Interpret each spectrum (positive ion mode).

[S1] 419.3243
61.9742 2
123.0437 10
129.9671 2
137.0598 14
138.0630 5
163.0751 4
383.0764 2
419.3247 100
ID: Unassigned. Retention time: 7.2 min.

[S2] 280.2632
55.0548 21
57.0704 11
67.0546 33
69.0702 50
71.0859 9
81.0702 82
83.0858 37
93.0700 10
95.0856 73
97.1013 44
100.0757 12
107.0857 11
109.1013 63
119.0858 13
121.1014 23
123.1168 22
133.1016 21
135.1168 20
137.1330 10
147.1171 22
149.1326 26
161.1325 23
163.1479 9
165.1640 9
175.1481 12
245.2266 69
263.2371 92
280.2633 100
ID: The ion is C18H34NO+. Retention time: 7.3 min.
Peaks:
- 280.2633 = C18H34NO+ precursor
- 263.2371 = C18H31O+
- 245.2266 = C18H29+
- 165.1640 = C12H21+
- 163.1479 = C12H19+
- 149.1326 = C11H17+
- 147.1171 = C11H15+
- 137.1330 = C10H17+
- 135.1168 = C10H15+
- 133.1016 = C10H13+
- 123.1168 = C9H15+
- 121.1014 = C9H13+
- 119.0858 = C9H11+
- 109.1013 = C8H13+
- 107.0857 = C8H11+
- 100.0757 = C5H10NO+
- 97.1013 = C7H13+
- 95.0856 = C7H11+
- 93.0700 = C7H9+
- 83.0858 = C6H11+
- 81.0702 = C6H9+
- 71.0859 = C5H11+
- 69.0702 = C5H9+
- 67.0546 = C5H7+
- 57.0704 = C4H9+
- 55.0548 = C4H7+

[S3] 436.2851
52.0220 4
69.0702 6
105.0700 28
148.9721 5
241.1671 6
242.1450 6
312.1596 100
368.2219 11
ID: Likely formula C28H37NO3 ([M+H]+, ion C28H38NO3+). Retention time: 7.3 min.
Peaks:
- 368.2219 = C23H30NO3+
- 312.1596 = C19H22NO3+
- 105.0700 = C8H9+
- 69.0702 = C5H9+

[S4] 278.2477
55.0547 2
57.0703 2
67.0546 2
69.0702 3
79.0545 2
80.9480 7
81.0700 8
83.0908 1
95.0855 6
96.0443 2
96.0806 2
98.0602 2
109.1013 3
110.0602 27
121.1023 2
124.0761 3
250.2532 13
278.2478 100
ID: The ion is C18H32NO+. Retention time: 7.4 min.
Candidates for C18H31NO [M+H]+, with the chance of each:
- 5-tridecyl-1H-pyrrole-2-carbaldehyde, CCCCCCCCCCCCCc1ccc(C=O)[nH]1 0.22
- none of these 0.78
Peaks:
- 278.2478 = C18H32NO+ precursor
- 250.2532 = C17H32N+
- 124.0761 = C7H10NO+
- 121.1023 = C9H13+
- 110.0602 = C6H8NO+
- 109.1013 = C8H13+
- 98.0602 = C5H8NO+
- 96.0806 = C6H10N+
- 96.0443 = C5H6NO+
- 95.0855 = C7H11+
- 81.0700 = C6H9+
- 79.0545 = C6H7+
- 69.0702 = C5H9+
- 67.0546 = C5H7+
- 57.0703 = C4H9+
- 55.0547 = C4H7+

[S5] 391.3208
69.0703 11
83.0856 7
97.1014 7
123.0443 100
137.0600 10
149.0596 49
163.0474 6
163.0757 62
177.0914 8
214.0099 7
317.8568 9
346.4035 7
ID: The ion is C25H43O3+. Retention time: 7.4 min.
Candidates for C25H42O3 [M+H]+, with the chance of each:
- 1-(3,5-dihydroxyphenyl)nonadecan-2-one, CCCCCCCCCCCCCCCCCC(=O)Cc1cc(O)cc(O)c1 0.10
- OCCCCCCCCCCC=CCCCCCCCc1cc(O)cc(O)c1 (in silico) 0.03
- none of these 0.87
Peaks:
- 177.0914 = C11H13O2+
- 163.0757 = C10H11O2+
- 149.0596 = C9H9O2+
- 137.0600 = C8H9O2+
- 123.0443 = C7H7O2+
- 97.1014 = C7H13+
- 83.0856 = C6H11+
- 69.0703 = C5H9+

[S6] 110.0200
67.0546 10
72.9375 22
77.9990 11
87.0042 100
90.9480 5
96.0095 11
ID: Unassigned. Retention time: 7.6 min.

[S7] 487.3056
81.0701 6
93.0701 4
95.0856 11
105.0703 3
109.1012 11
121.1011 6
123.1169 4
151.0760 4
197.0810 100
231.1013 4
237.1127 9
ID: The ion is C29H43O6+. Retention time: 7.7 min.
Peaks:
- 237.1127 = C13H17O4+
- 231.1013 = C14H15O3+
- 197.0810 = C10H13O4+
- 121.1011 = C9H13+
- 109.1012 = C8H13+
- 95.0856 = C7H11+
- 93.0701 = C7H9+
- 81.0701 = C6H9+

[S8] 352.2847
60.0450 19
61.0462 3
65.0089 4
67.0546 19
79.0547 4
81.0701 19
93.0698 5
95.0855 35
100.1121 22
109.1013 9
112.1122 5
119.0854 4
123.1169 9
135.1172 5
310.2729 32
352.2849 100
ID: The ion is C21H38NO3+. Retention time: 7.9 min.
Peaks:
- 352.2849 = C21H38NO3+ precursor
- 135.1172 = C10H15+
- 123.1169 = C9H15+
- 119.0854 = C9H11+
- 112.1122 = C7H14N+
- 109.1013 = C8H13+
- 100.1121 = C6H14N+
- 95.0855 = C7H11+
- 93.0698 = C7H9+
- 81.0701 = C6H9+
- 79.0547 = C6H7+
- 67.0546 = C5H7+
- 60.0450 = C2H6NO+

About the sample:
Species: Mus musculus
Mass spectrometer: Q Exactive
Preparation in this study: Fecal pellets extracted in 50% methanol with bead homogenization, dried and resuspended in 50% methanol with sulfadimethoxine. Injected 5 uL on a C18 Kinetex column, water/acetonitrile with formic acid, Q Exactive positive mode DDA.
Material: feces
Social defeat: SD
Method: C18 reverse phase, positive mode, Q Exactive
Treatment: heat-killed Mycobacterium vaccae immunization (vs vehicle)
Strain: C57BL/6N
Time: day 62
Latitude and longitude as deposited: 40.10 N, 107.25 W
Setting: chronic disruption of rhythms
Dataset: ONR Primary - Stool
Tags: GNPS, stool, sleep, metabolomics
Repository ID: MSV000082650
